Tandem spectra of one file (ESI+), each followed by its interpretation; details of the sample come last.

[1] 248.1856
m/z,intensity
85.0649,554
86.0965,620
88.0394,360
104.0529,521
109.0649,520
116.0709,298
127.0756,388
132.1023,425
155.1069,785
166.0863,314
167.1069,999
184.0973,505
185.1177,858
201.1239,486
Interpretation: Composition C12H26NO4+; not identified further. RT 43 s.
Fragment ions: m/z 185.1177 C10H17O3+ loss of C2H9NO; m/z 167.1069 C10H15O2+ loss of C2H11NO2; m/z 155.1069 C9H15O2+ loss of C3H11NO2; m/z 127.0756 C7H11O2+; m/z 109.0649 C7H9O+; m/z 85.0649 C5H9O+

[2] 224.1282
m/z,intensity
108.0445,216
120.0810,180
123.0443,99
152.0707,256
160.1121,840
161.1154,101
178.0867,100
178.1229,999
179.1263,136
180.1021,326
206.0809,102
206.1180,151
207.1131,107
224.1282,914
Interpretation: Composition C12H18NO3+; not identified further. Likely class: Carboxylic acids and derivatives. RT 44 s.
Fragment ions: m/z 224.1282 precursor; m/z 206.1180 C12H16NO2+ loss of H2O; m/z 180.1021 C10H14NO2+ loss of C2H4O; m/z 178.1229 C11H16NO+ loss of CH2O2; m/z 178.0867 C10H12NO2+ loss of C2H6O; m/z 160.1121 C11H14N+ loss of CH2O2 + H2O; m/z 152.0707 C8H10NO2+ loss of C4H8O; m/z 123.0443 C7H7O2+; m/z 120.0810 C8H10N+; m/z 108.0445 C6H6NO+

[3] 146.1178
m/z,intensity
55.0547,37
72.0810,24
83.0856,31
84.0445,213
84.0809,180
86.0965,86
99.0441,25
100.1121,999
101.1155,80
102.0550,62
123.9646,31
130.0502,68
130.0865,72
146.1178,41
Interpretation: Level 3: related to the [M+H]+ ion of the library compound, CC(O)CNC(C)C(=O)O, with +CH2 -O (-1.9793 Da). Formula C7H15NO2, [M+H]+. The formula is firmer than the structure. RT 46 s.
Fragment ions: m/z 146.1178 precursor; m/z 130.0865 C6H12NO2+ loss of CH4; m/z 102.0550 C4H8NO2+ loss of C3H8; m/z 100.1121 C6H14N+ loss of CH2O2; m/z 86.0965 C5H12N+ loss of C2H4O2; m/z 84.0809 C5H10N+ loss of C2H6O2; m/z 84.0445 C4H6NO+ loss of C3H10O; m/z 72.0810 C4H10N+ loss of C3H6O2

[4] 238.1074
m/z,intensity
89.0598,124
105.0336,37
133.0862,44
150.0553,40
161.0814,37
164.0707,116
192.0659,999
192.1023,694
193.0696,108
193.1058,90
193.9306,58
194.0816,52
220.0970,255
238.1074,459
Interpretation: Ion C12H16NO4+, likely [M+H]+ of C12H15NO4; structure open. RT 44 s.
Fragment ions: m/z 238.1074 precursor; m/z 220.0970 C12H14NO3+ loss of H2O; m/z 194.0816 C10H12NO3+ loss of C2H4O; m/z 192.1023 C11H14NO2+ loss of CH2O2; m/z 192.0659 C10H10NO3+ loss of C2H6O; m/z 164.0707 C9H10NO2+ loss of C3H6O2; m/z 150.0553 C8H8NO2+ loss of C4H8O2; m/z 133.0862 C6H13O3+; m/z 89.0598 C4H9O2+

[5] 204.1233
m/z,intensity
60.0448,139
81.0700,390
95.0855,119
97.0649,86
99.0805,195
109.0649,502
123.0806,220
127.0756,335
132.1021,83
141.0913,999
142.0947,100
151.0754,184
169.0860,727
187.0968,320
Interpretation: Composition C9H18NO4+; not identified further. RT 48 s.
Fragment ions: m/z 187.0968 C9H15O4+ loss of NH3; m/z 169.0860 C9H13O3+ loss of H2O + NH3; m/z 151.0754 C9H11O2+ loss of 2 H2O + NH3; m/z 141.0913 C8H13O2+ loss of CH5NO2; m/z 127.0756 C7H11O2+ loss of C2H7NO2; m/z 123.0806 C8H11O+ loss of CH7NO3; m/z 109.0649 C7H9O+ loss of C2H9NO3; m/z 99.0805 C6H11O+; m/z 97.0649 C6H9O+; m/z 95.0855 C7H11+; m/z 81.0700 C6H9+

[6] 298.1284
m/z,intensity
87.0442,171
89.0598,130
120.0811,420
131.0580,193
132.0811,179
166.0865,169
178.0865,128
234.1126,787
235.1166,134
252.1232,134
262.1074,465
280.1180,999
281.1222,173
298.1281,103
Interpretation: Ion C14H20NO6+, likely [M+H]+ of C14H19NO6; structure open. Likely class: Carboxylic acids and derivatives. RT 44 s.
Structure candidates for C14H19NO6 [M+H]+, most likely first: O=C(O)C(Cc1ccccc1)NCC1(O)OCC(O)C1O (24%); O=C(O)C(Cc1ccccc1)NCC(=O)C(O)C(O)CO (19%); other (57%)
Fragment ions: m/z 298.1281 precursor; m/z 280.1180 C14H18NO5+ loss of H2O; m/z 262.1074 C14H16NO4+ loss of 2 H2O; m/z 252.1232 C13H18NO4+ loss of CH2O2; m/z 234.1126 C13H16NO3+ loss of CH2O2 + H2O; m/z 178.0865 C10H12NO2+; m/z 166.0865 C9H12NO2+; m/z 132.0811 C9H10N+; m/z 120.0811 C8H10N+; m/z 89.0598 C4H9O2+; m/z 87.0442 C4H7O2+

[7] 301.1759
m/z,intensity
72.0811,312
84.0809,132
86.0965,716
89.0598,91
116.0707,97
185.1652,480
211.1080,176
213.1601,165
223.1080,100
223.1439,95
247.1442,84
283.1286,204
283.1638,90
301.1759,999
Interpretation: Composition C14H25N2O5+; not identified further. RT 47 s.
Fragment ions: m/z 301.1759 precursor; m/z 247.1442 C14H19N2O2+ loss of 3 H2O; m/z 223.1439 C12H19N2O2+ loss of C2H6O3; m/z 223.1080 C11H15N2O3+ loss of C3H10O2; m/z 213.1601 C11H21N2O2+ loss of C3H4O3; m/z 211.1080 C10H15N2O3+ loss of C4H10O2; m/z 185.1652 C10H21N2O+; m/z 116.0707 C5H10NO2+; m/z 89.0598 C4H9O2+; m/z 86.0965 C5H12N+; m/z 84.0809 C5H10N+; m/z 72.0811 C4H10N+

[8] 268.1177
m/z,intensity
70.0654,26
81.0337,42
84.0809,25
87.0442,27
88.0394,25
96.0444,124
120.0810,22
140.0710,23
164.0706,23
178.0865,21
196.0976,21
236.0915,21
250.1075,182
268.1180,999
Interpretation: Ion C13H18NO5+, likely [M+H]+ of C13H17NO5; structure open. RT 43 s.
Structure candidates for C13H17NO5 [M+H]+, most likely first: COCCCN1CC23C=CC(O2)C(C(=O)O)C3C1=O (39%); COC(=O)C1=CN(CCO)C(=O)C2C(CO)=CCC12 (5%); other (56%)
Fragment ions: m/z 268.1180 precursor; m/z 250.1075 C13H16NO4+ loss of H2O; m/z 236.0915 C12H14NO4+ loss of CH4O; m/z 196.0976 C10H14NO3+ loss of C3H4O2; m/z 178.0865 C10H12NO2+ loss of C3H6O3; m/z 164.0706 C9H10NO2+; m/z 140.0710 C7H10NO2+; m/z 120.0810 C8H10N+; m/z 96.0444 C5H6NO+; m/z 88.0394 C3H6NO2+; m/z 87.0442 C4H7O2+; m/z 84.0809 C5H10N+; m/z 81.0337 C5H5O+; m/z 70.0654 C4H8N+

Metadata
Source: Homo sapiens
Acquired on: Q Exactive
Study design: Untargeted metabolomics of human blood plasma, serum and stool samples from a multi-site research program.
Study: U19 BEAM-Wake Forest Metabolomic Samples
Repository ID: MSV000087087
